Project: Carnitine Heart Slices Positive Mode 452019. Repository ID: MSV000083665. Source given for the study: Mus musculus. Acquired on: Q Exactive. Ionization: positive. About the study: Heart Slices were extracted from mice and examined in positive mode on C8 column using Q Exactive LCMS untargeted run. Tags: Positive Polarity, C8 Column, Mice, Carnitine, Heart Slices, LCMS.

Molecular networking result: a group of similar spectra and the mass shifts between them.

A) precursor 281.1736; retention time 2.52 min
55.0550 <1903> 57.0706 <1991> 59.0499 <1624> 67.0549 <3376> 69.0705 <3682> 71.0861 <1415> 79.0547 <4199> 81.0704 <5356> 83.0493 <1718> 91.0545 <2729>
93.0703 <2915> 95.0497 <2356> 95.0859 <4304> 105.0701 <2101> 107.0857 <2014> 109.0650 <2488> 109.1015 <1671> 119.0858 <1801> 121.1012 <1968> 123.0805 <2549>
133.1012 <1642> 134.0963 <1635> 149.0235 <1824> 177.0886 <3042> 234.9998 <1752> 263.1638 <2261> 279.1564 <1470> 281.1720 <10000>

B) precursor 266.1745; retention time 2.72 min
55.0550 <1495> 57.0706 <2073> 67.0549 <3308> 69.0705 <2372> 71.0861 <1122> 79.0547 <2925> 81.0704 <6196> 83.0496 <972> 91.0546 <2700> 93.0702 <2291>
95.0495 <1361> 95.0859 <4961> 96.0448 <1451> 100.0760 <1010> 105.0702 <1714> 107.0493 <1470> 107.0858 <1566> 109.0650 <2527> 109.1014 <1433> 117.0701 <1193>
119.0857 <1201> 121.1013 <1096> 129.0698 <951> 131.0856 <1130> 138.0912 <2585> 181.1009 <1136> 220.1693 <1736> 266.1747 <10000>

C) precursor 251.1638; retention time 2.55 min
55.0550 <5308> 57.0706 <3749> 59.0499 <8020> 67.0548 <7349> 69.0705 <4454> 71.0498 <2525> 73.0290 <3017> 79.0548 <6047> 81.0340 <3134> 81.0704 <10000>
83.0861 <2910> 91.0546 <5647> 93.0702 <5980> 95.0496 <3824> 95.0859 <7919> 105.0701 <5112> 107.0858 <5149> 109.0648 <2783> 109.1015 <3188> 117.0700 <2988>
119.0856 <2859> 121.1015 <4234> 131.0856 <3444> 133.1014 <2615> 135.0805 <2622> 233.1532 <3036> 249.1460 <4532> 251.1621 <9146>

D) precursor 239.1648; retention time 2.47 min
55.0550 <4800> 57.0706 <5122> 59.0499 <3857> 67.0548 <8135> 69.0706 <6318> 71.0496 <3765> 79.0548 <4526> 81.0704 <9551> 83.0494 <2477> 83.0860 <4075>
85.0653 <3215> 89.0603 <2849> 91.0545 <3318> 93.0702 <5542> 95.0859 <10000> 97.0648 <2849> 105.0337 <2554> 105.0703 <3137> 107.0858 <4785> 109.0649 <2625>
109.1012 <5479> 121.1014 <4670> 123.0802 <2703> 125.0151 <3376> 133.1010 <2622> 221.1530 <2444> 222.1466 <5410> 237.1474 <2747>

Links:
D to C: +11.9990, +C
C to A: +30.0099, +CH2O
C to B: +15.0107, +HN

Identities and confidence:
C: C15H22O3, [M+H]+: C=C(C(=O)O)C1CCC2(C)CCCC(=C)C2C1O or an isomer (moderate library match). The spectrum does not separate it from 8-hydroxy-11-(hydroxymethyl)-1,5,11-trimethyltricyclo[6.2.1.02,6]undec-2-en-9-one (CC1CC=C2C1CC1(O)C(=O)CC2(C)C1(C)CO). Belongs to Prenol lipids.
D: Peaks explained: 95.0859 C7H11+, 81.0704 C6H9+, 69.0706 C5H9+, 67.0548 C5H7+. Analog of FA 18:3;O; mass difference -56.0626, -C4H8. Ion C14H23O3+, neutral C14H22O3. The formula is firmer than the structure.
A: Main product ions: 95.0859 C7H11+, 93.0703 C7H9+, 81.0704 C6H9+, 79.0547 C6H7+, 69.0705 C5H9+, 67.0549 C5H7+. Level 3: related to the [M+H]+ ion of Sterebin A, CC(=O)C=CC1C(C)(O)C(O)C(O)C2C(C)(C)CCCC21C, with -C2H6 (-30.0470 Da). Ion C16H25O4+, neutral C16H24O4. The scaffold is a hypothesis.
B: Assigned ions: 95.0859 C7H11+, 81.0704 C6H9+, 67.0549 C5H7+. Composition C15H24NO3+; not identified further. Estimated probability 1.00.
